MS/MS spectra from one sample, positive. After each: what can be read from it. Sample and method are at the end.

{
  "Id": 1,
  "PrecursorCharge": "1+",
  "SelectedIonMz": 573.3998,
  "ms2": [[84.0449, 1066, "C4H6NO+"], [84.0810, 4631, "C5H10N+"], [86.0965, 3405, "C5H12N+"], [129.1024, 9999, "C6H13N2O+"], [143.1189, 1366, "C7H15N2O+"], [157.1344, 428, "C8H17N2O+"], [171.1135, 1474, "C8H15N2O2+"], [183.1494, 513, "C10H19N2O+"], [185.1297, 931, "C9H17N2O2+"], [185.1648, 2573, "C10H21N2O+"], [195.1131, 470, "C10H15N2O2+"], [197.1656, 925, "C11H21N2O+"], [201.1236, 613, "C9H17N2O3+"], [212.1411, 957], [213.1601, 1313, "C11H21N2O2+"], [215.1404, 489], [224.1768, 983, "C12H22N3O+"], [230.1504, 5463, "C10H20N3O3+"], [241.1565, 696], [247.1126, 929, "C18H15O+"], [252.1713, 742, "C13H22N3O2+"], [256.1674, 426], [270.1824, 2705, "C13H24N3O3+"], [281.1960, 546, "C13H29O6+"], [300.1559, 817, "C13H22N3O5+"], [308.1989, 790], [311.7639, 533], [311.7928, 657], [325.2236, 1931], [341.2568, 555], [343.2345, 3896, "C16H31N4O4+"], [369.2490, 1831, "C18H33N4O4+"], [399.2224, 420], [410.2108, 586], [442.3033, 4233, "C21H40N5O5+"], [573.4005, 6337, "C27H53N6O7+ precursor"]]
}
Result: Ion C27H53N6O7+, likely [M+H]+ of C27H52N6O7; structure open. Class: Carboxylic acids and derivatives. Retention 248 s.

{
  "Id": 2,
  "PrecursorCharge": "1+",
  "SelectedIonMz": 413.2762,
  "ms2": [[77.9461, 205], [77.9499, 262], [86.0968, 1389, "C5H12N+"], [98.0598, 504, "C5H8NO+"], [117.9147, 203], [120.0808, 397], [126.0547, 319], [129.1017, 228], [136.0764, 285], [169.1338, 9999, "C9H17N2O+"], [183.1495, 1389, "C10H19N2O+"], [197.1287, 9877, "C10H17N2O2+"], [203.1382, 335], [211.1443, 1098, "C11H19N2O2+"], [215.1392, 353], [217.1549, 1836, "C10H21N2O3+"], [296.1973, 1869, "C15H26N3O3+"], [300.1932, 857], [311.7819, 285], [311.8110, 472], [314.2078, 5341, "C15H28N3O4+ loss of C5H9NO"], [413.2764, 5908, "C20H37N4O5+ precursor"]]
}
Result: Ion C20H37N4O5+, likely [M+H]+ of C20H36N4O5; structure open. Class: Polypeptides. Retention 240 s.
Structure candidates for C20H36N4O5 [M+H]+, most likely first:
- CC(C)C(NC(=O)C(NC(=O)C(NC(=O)C1CCCN1)C(C)C)C(C)C)C(=O)O (in silico) 19%
- something else 81%

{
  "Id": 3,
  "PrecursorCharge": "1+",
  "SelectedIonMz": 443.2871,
  "ms2": [[86.0966, 5986, "C5H12N+"], [98.0602, 402, "C5H8NO+"], [110.0715, 256], [126.0550, 314], [183.1495, 9999, "C10H19N2O+"], [211.1444, 9403, "C11H19N2O2+"], [211.1649, 330], [215.1387, 1225, "C10H19N2O3+"], [233.1500, 1598, "C10H21N2O4+"], [312.1918, 1437, "C15H26N3O4+"], [324.2280, 1952, "C17H30N3O3+"], [330.2029, 3459, "C15H28N3O5+"], [425.2763, 653, "C21H37N4O5+ loss of H2O"], [443.2868, 5185, "C21H39N4O6+ precursor"]]
}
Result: Ion C21H39N4O6+, likely [M+H]+ of C21H38N4O6; structure open. Class: Polypeptides. Retention 244 s.
Structure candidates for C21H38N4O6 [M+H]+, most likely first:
- CCC(C)C(N)C(=O)N1CCCC1C(=O)NC(C(=O)NC(C(=O)O)C(C)O)C(C)CC (in silico) 6%
- CCC(C)C(N)C(=O)N1CCCC1C(=O)NC(CC(C)C)C(=O)NC(C(=O)O)C(C)O (in silico) 4%
- something else 90%

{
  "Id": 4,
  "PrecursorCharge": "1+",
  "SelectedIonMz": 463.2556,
  "ms2": [[86.0966, 5190, "C5H12N+"], [98.0603, 975, "C5H8NO+"], [119.0492, 217], [120.0808, 217], [126.0550, 509, "C6H8NO2+"], [136.0759, 9999, "C8H10NO+"], [141.1024, 2418, "C7H13N2O+"], [169.0973, 2494, "C8H13N2O2+"], [182.0813, 282], [183.1495, 8402, "C10H19N2O+"], [203.1393, 300], [211.1443, 6884, "C11H19N2O2+"], [233.1288, 8896, "C13H17N2O2+"], [236.0918, 341], [253.1185, 5717, "C12H17N2O4+"], [261.1238, 5288, "C14H17N2O3+"], [279.1348, 352], [282.1819, 932, "C14H24N3O3+"], [295.1650, 625, "C15H23N2O4+"], [300.1927, 1009, "C14H26N3O4+"], [350.1715, 7138, "C17H24N3O5+"], [374.2079, 1820, "C20H28N3O4+ loss of C3H7NO2"], [392.2189, 814, "C20H30N3O5+ loss of C3H5NO"], [463.2556, 9032, "C23H35N4O6+ precursor"]]
}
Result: Ion C23H35N4O6+, likely [M+H]+ of C23H34N4O6; structure open. Class: Polypeptides. Retention 244 s.

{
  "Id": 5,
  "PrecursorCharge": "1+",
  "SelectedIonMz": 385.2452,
  "ms2": [[86.0966, 2419, "C5H12N+"], [98.0601, 725, "C5H8NO+"], [126.0551, 429, "C6H8NO2+"], [169.1337, 8022, "C9H17N2O+"], [175.1078, 2295, "C7H15N2O3+"], [183.1494, 5629, "C10H19N2O+"], [197.1286, 5371, "C10H17N2O2+"], [211.1443, 6782, "C11H19N2O2+"], [272.1607, 9999, "C12H22N3O4+"], [310.2128, 1728, "C16H28N3O3+ loss of C2H5NO2"], [385.2451, 7421, "C18H33N4O5+ precursor"]]
}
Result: Ion C18H33N4O5+, likely [M+H]+ of C18H32N4O5; structure open. Class: Polypeptides. Retention 214 s.
Structure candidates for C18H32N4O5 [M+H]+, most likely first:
- CCC(C)C(N)C(=O)N1CCCC1C(=O)NC(C(=O)NCC(=O)O)C(C)C (in silico) 7%
- CC(C)CC(N)C(=O)N1CCCC1C(=O)NC(C(=O)NCC(=O)O)C(C)C (in silico) 4%
- something else 89%

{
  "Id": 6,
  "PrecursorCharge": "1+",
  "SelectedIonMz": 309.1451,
  "ms2": [[80.0498, 456, "C5H6N+"], [108.0446, 203], [112.0756, 231], [140.0708, 534, "C7H10NO2+"], [146.0603, 203], [173.0711, 527, "C10H9N2O+"], [174.0553, 323], [199.0868, 9999, "C12H11N2O+"], [201.0660, 3720], [217.0976, 776, "C12H13N2O2+ loss of C3H8O3"], [227.0818, 388], [231.1131, 1965, "C13H15N2O2+ loss of C2H6O3"], [245.0925, 1293, "C13H13N2O3+ loss of C2H8O2"], [259.1081, 2053, "C14H15N2O3+ loss of CH6O2"], [277.1186, 1708, "C14H17N2O4+ loss of CH4O"], [291.1342, 1949, "C15H19N2O4+ loss of H2O"], [309.1447, 2866, "C15H21N2O5+ precursor"]]
}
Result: Ion C15H21N2O5+, likely [M+H]+ of C15H20N2O5; structure open. Retention 217 s.

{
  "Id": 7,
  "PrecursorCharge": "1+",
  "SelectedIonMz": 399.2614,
  "ms2": [[84.0442, 242], [86.0966, 3728, "C5H12N+"], [90.9768, 278], [98.0596, 316], [110.0715, 511, "C5H8N3+"], [129.0537, 391], [129.1024, 461, "C6H13N2O+"], [136.0761, 355], [141.1025, 4074, "C7H13N2O+"], [163.9559, 260], [169.0975, 4499, "C8H13N2O2+"], [169.1336, 1841, "C9H17N2O+"], [183.1495, 9999, "C10H19N2O+"], [187.1442, 480, "C9H19N2O2+"], [188.0717, 321], [189.1235, 1205, "C8H17N2O3+"], [197.1286, 1284, "C10H17N2O2+"], [199.1820, 359], [206.1371, 285], [211.1444, 7348, "C11H19N2O2+"], [231.1718, 767], [240.1731, 372], [268.1649, 1362, "C13H22N3O3+"], [286.1765, 4389, "C13H24N3O4+"], [312.1819, 277], [324.2277, 1363, "C17H30N3O3+ loss of C2H5NO2"], [328.2240, 1130, "C16H30N3O4+ loss of C3H5NO"], [353.2514, 317], [399.2618, 5712, "C19H35N4O5+ precursor"]]
}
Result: Ion C19H35N4O5+, likely [M+H]+ of C19H34N4O5; structure open. Class: Polypeptides. Retention 242 s.

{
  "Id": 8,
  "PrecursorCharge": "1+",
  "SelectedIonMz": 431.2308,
  "ms2": [[77.9469, 447], [84.0812, 453, "C5H10N+"], [86.0967, 9999, "C5H12N+"], [87.0998, 514], [102.0818, 471], [104.0529, 3044, "C4H10NS+"], [110.0718, 502, "C5H8N3+"], [120.0817, 413, "C8H10N+"], [129.1029, 474, "C6H13N2O+"], [130.0502, 643, "C5H8NO3+"], [139.0596, 458, "C4H11O5+"], [141.1025, 7143, "C7H13N2O+"], [147.0769, 723, "C5H11N2O3+"], [150.0592, 845, "C5H12NO2S+"], [166.1973, 395], [169.0975, 5991, "C8H13N2O2+"], [181.0971, 646, "C9H13N2O2+"], [183.1495, 6054, "C10H19N2O+"], [201.1058, 953, "C9H17N2OS+"], [203.1398, 740, "C9H19N2O3+"], [211.1441, 3806, "C11H19N2O2+"], [215.1398, 600, "C10H19N2O3+"], [229.1019, 1223], [229.1564, 489], [243.1542, 640], [244.1310, 583], [263.1425, 1986, "C11H23N2O3S+"], [282.1821, 2109, "C14H24N3O3+"], [300.1924, 1759, "C14H26N3O4+"], [311.7545, 598], [311.7849, 755], [311.8138, 723], [311.8439, 511], [342.1840, 2429, "C16H28N3O3S+ loss of C3H7NO2"], [360.1941, 2088, "C16H30N3O4S+ loss of C3H5NO"], [431.2322, 5668, "C19H35N4O5S+ precursor"]]
}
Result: Ion C19H35N4O5S+, likely [M+H]+ of C19H34N4O5S; structure open. Class: Polypeptides. Retention 239 s.
Structure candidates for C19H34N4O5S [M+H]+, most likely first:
- CSCCC(NC(=O)C(CC(C)C)NC(=O)C1CCCN1C(=O)C(C)N)C(=O)O (in silico) 10%
- CCC(C)C(NC(=O)C1CCCN1C(=O)C(C)N)C(=O)NC(CCSC)C(=O)O (in silico) 3%
- something else 87%

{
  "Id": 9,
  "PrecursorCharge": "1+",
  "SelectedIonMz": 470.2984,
  "ms2": [[77.9382, 568], [77.9424, 619], [86.0967, 2688, "C5H12N+"], [129.0790, 298], [129.1031, 526, "C6H13N2O+"], [141.1024, 5678, "C7H13N2O+"], [147.0764, 464, "C5H11N2O3+"], [157.1337, 346], [169.0974, 9999, "C8H13N2O2+"], [169.1332, 2971, "C9H17N2O+"], [183.1493, 951, "C10H19N2O+"], [185.1277, 472], [185.1651, 1055, "C10H21N2O+"], [197.1285, 2539, "C10H17N2O2+"], [203.1392, 969, "C9H19N2O3+"], [211.1442, 1136, "C11H19N2O2+"], [213.1603, 1229, "C11H21N2O2+"], [246.1954, 334], [250.1552, 693, "C13H20N3O2+"], [268.1663, 4392, "C13H22N3O3+"], [282.1816, 1860, "C14H24N3O3+"], [284.1975, 329], [302.2095, 460], [310.2130, 1182, "C16H28N3O3+"], [311.7101, 471], [311.7500, 885], [311.7835, 834], [311.8773, 312], [327.2353, 312], [328.9309, 358], [353.2557, 1570, "C18H33N4O3+"], [381.2503, 3095, "C19H33N4O4+ loss of C3H7NO2"], [399.2612, 520, "C19H35N4O5+ loss of C3H5NO"], [421.4433, 301], [465.9276, 376], [470.2983, 4985, "C22H40N5O6+ precursor"]]
}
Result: Ion C22H40N5O6+, likely [M+H]+ of C22H39N5O6; structure open. Class: Polypeptides. Retention 229 s.

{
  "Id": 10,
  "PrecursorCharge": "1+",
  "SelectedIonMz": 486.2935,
  "ms2": [[86.0966, 3008, "C5H12N+"], [98.0603, 645, "C5H8NO+"], [115.0965, 371], [118.8918, 338], [141.1023, 751, "C7H13N2O+"], [152.9809, 355], [159.0767, 517, "C6H11N2O3+"], [169.0978, 2165, "C8H13N2O2+"], [169.1339, 6127, "C9H17N2O+"], [177.0871, 826, "C6H13N2O4+"], [183.1495, 5986, "C10H19N2O+"], [185.1639, 482], [197.1287, 5439, "C10H17N2O2+"], [201.1241, 512, "C9H17N2O3+"], [211.1443, 5522, "C11H19N2O2+"], [254.1507, 794, "C12H20N3O3+"], [258.1472, 417], [268.1693, 820], [282.1805, 538, "C14H24N3O3+"], [292.2046, 460], [310.2133, 2047, "C16H28N3O3+"], [369.2112, 475], [373.2096, 1600, "C16H29N4O6+"], [387.2234, 2040, "C17H31N4O6+ loss of C5H9NO"], [397.2455, 540, "C19H33N4O5+ loss of C3H7NO2"], [468.2857, 585], [486.2935, 9999, "C22H40N5O7+ precursor"]]
}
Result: Ion C22H40N5O7+, likely [M+H]+ of C22H39N5O7; structure open. Class: Polypeptides. Retention 223 s.

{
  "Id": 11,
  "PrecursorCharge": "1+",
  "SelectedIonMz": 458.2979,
  "ms2": [[84.0813, 384], [86.0967, 9999, "C5H12N+"], [110.0718, 496, "C5H8N3+"], [120.0806, 475, "C8H10N+"], [129.0705, 404, "C10H9+"], [129.1024, 4480, "C6H13N2O+"], [143.1182, 856, "C7H15N2O+"], [157.0975, 3940, "C7H13N2O2+"], [157.1339, 609, "C8H17N2O+"], [169.1330, 447, "C9H17N2O+"], [171.1129, 3235, "C8H15N2O2+"], [171.1497, 889, "C9H19N2O+"], [183.1505, 437], [185.1293, 559, "C9H17N2O2+"], [185.1649, 3308, "C10H21N2O+"], [189.1235, 2145, "C8H17N2O3+"], [197.8165, 418], [203.1394, 2203, "C9H19N2O3+"], [211.1446, 2408, "C11H19N2O2+"], [212.1474, 438], [213.1597, 1507, "C11H21N2O2+"], [225.1600, 1294, "C12H21N2O2+"], [245.0729, 411], [248.8997, 1117], [256.1657, 7558, "C12H22N3O3+"], [270.1817, 4148, "C13H24N3O3+"], [311.7842, 889], [311.8138, 886], [341.2552, 1727, "C17H33N4O3+"], [369.2521, 1971]]
}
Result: Ion C21H40N5O6+, likely [M+H]+ of C21H39N5O6; structure open. Class: Carboxylic acids and derivatives. Retention 240 s.

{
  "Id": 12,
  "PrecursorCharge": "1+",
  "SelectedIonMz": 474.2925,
  "ms2": [[86.0966, 6679, "C5H12N+"], [101.0710, 755, "C4H9N2O+"], [129.1022, 207], [143.1177, 425, "C7H15N2O+"], [147.0766, 669, "C5H11N2O3+"], [157.1339, 1761, "C8H17N2O+"], [185.1287, 3186, "C9H17N2O2+"], [187.1443, 9999, "C9H19N2O2+"], [199.1803, 216], [215.1394, 8153, "C10H19N2O3+"], [227.1755, 292], [260.1608, 1900, "C11H22N3O4+"], [268.1674, 396], [272.1602, 392], [283.2022, 475, "C15H27N2O3+"], [328.2238, 3093, "C16H30N3O4+"], [399.2606, 785, "C19H35N4O5+ loss of C2H5NO2"], [474.2982, 351, "C21H40N5O7+ precursor"]]
}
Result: Ion C21H40N5O7+, likely [M+H]+ of C21H39N5O7; structure open. Retention 243 s.

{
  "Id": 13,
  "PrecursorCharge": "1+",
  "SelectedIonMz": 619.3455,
  "ms2": [[84.0445, 627, "C4H6NO+"], [86.0966, 2391, "C5H12N+"], [98.0603, 902, "C5H8NO+"], [107.0494, 276], [120.0809, 231], [126.0553, 346], [130.0500, 2668, "C5H8NO3+"], [136.0759, 4973, "C8H10NO+"], [147.0444, 299], [147.0765, 8969, "C5H11N2O3+"], [169.1337, 6865, "C9H17N2O+"], [181.0971, 367], [183.1494, 7021, "C10H19N2O+"], [197.1287, 5102, "C10H17N2O2+"], [211.1443, 9672, "C11H19N2O2+"], [235.1434, 950], [249.1604, 232], [263.1399, 332], [264.2081, 266], [275.1046, 207], [276.0868, 935, "C14H14NO5+"], [277.1561, 278], [292.2018, 1019, "C16H26N3O2+"], [293.1144, 1407], [310.1402, 7670, "C14H20N3O5+"], [310.2129, 3811, "C16H28N3O3+"], [360.1921, 2783, "C19H26N3O4+"], [409.2083, 252], [445.2816, 1942], [473.2769, 2368, "C25H37N4O5+"], [506.2609, 2408, "C24H36N5O7+"], [619.3456, 9999, "C30H47N6O8+ precursor"]]
}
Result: Ion C30H47N6O8+, likely [M+H]+ of C30H46N6O8; structure open. Retention 246 s.

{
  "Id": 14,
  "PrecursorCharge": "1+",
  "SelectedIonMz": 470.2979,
  "ms2": [[86.0966, 3379, "C5H12N+"], [98.0606, 668, "C5H8NO+"], [110.0718, 394, "C5H8N3+"], [115.0872, 706, "C5H11N2O+"], [127.0871, 433, "C6H11N2O+"], [129.1028, 956, "C6H13N2O+"], [132.1024, 532, "C6H14NO2+"], [136.0762, 1181, "C8H10NO+"], [137.0795, 526], [141.1022, 4072, "C7H13N2O+"], [143.0826, 1257, "C6H11N2O2+"], [155.0821, 834, "C7H11N2O2+"], [157.1345, 552, "C8H17N2O+"], [169.0974, 6962, "C8H13N2O2+"], [169.1339, 6474, "C9H17N2O+"], [183.1495, 3174, "C10H19N2O+"], [185.1292, 414, "C9H17N2O2+"], [197.1286, 6337, "C10H17N2O2+"], [203.1395, 969, "C9H19N2O3+"], [211.1444, 3308, "C11H19N2O2+"], [229.1557, 390, "C11H21N2O3+"], [240.1345, 4367, "C11H18N3O3+"], [254.1513, 580], [258.1459, 538, "C11H20N3O4+"], [268.1654, 2484, "C13H22N3O3+"], [274.1780, 1122], [282.1832, 1188, "C16H26O4+•"], [296.1970, 751, "C15H26N3O3+"], [311.2086, 966, "C15H27N4O3+"], [325.2239, 770, "C16H29N4O3+"], [339.2020, 2065, "C16H27N4O4+"], [353.2207, 937], [357.2138, 1681, "C16H29N4O5+"], [371.2293, 3425, "C17H31N4O5+ loss of C5H9NO"], [452.2883, 438, "C22H38N5O5+ loss of H2O"], [470.2981, 9999, "C22H40N5O6+ precursor"]]
}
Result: Ion C22H40N5O6+, likely [M+H]+ of C22H39N5O6; structure open. Retention 243 s.

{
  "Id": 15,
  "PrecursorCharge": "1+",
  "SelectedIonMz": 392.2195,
  "ms2": [[86.0966, 1200, "C5H12N+"], [98.0601, 337], [136.0760, 352], [149.0235, 349], [150.0273, 226], [165.0549, 231], [182.0812, 703, "C9H12NO3+"], [183.1494, 2376, "C10H19N2O+"], [211.1445, 2174, "C11H19N2O2+"], [279.1343, 9999, "C14H19N2O4+"], [392.2184, 2496, "C20H30N3O5+ precursor"]]
}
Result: The ion is C20H30N3O5+. May be an in-source fragment. Retention 242 s.

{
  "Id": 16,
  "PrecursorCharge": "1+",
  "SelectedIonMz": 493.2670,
  "ms2": [[84.0447, 709, "C4H6NO+"], [86.0967, 6088, "C5H12N+"], [98.0604, 1388, "C5H8NO+"], [119.0819, 756, "C4H11N2O2+"], [120.0808, 620, "C8H10N+"], [126.0551, 594, "C6H8NO2+"], [136.0760, 2021, "C8H10NO+"], [154.8117, 481], [165.0550, 928, "C9H9O3+"], [171.1129, 8012, "C8H15N2O2+"], [181.0967, 909, "C9H13N2O2+"], [182.0813, 3498, "C9H12NO3+"], [183.1496, 7226, "C10H19N2O+"], [199.1081, 6474, "C9H15N2O3+"], [211.1446, 5834, "C11H19N2O2+"], [243.1344, 635, "C11H19N2O4+"], [265.1183, 4377, "C13H17N2O4+"], [283.1289, 6157, "C13H19N2O5+"], [294.1826, 712, "C15H24N3O3+"], [312.1939, 2732], [330.3141, 551], [349.2294, 521, "C23H29N2O+"], [362.1748, 644, "C23H24NO3+"], [380.1825, 6669, "C18H26N3O6+"], [393.8053, 648], [475.2529, 1004], [493.2668, 9999, "C24H37N4O7+ precursor"]]
}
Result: Ion C24H37N4O7+, likely [M+H]+ of C24H36N4O7; structure open. Retention 248 s.

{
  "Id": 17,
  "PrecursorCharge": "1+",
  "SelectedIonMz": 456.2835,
  "ms2": [[77.9426, 627], [86.0966, 4184, "C5H12N+"], [98.0602, 696, "C5H8NO+"], [129.1026, 740, "C6H13N2O+"], [141.1024, 5761, "C7H13N2O+"], [143.1183, 1996, "C7H15N2O+"], [155.0820, 2298, "C7H11N2O2+"], [169.0974, 9999, "C8H13N2O2+"], [169.1337, 1875, "C9H17N2O+"], [171.1131, 1914, "C8H15N2O2+"], [173.0924, 1142, "C7H13N2O3+"], [175.1072, 629, "C7H15N2O3+"], [183.1495, 4987, "C10H19N2O+"], [185.1282, 543, "C9H17N2O2+"], [189.1237, 724, "C8H17N2O3+"], [197.1290, 1908, "C10H17N2O2+"], [211.1444, 5463, "C11H19N2O2+"], [246.1456, 810, "C10H20N3O4+"], [268.1659, 4550, "C13H22N3O3+"], [282.1816, 4824, "C14H24N3O3+"], [311.7512, 809], [311.7823, 1323], [311.8127, 775], [339.2373, 550], [343.1988, 4477, "C15H27N4O5+"], [353.2549, 2157, "C18H33N4O3+"], [357.2154, 1258], [381.2496, 2347, "C19H33N4O4+ loss of C2H5NO2"], [456.2832, 8720, "C21H38N5O6+ precursor"]]
}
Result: Ion C21H38N5O6+, likely [M+H]+ of C21H37N5O6; structure open. Class: Polypeptides. Retention 232 s.

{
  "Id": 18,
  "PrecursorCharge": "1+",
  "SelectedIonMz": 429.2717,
  "ms2": [[77.9353, 206], [77.9398, 352], [86.0966, 4658, "C5H12N+"], [98.0602, 766, "C5H8NO+"], [126.0554, 462, "C6H8NO2+"], [183.1494, 9999, "C10H19N2O+"], [193.1066, 224], [201.1234, 335], [211.1444, 9237, "C11H19N2O2+"], [219.1345, 1654, "C9H19N2O4+"], [291.0841, 356], [298.1769, 1045, "C14H24N3O4+"], [311.6977, 257], [311.7381, 434], [311.7724, 470], [316.1870, 6347, "C14H26N3O5+"], [324.2286, 1283, "C17H30N3O3+"], [411.2592, 222], [429.2711, 6005, "C20H37N4O6+ precursor"]]
}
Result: Ion C20H37N4O6+, likely [M+H]+ of C20H36N4O6; structure open. Class: Polypeptides. Retention 227 s.

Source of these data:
Species: Escherichia coli
Instrument: Q Exactive
Material: culture extract
Strain: Nissle
Treatment: domoic acid
Method: chelomics
Title: 01212021 Chelomics-versus-native-metabolomics benchmarking data
Accession: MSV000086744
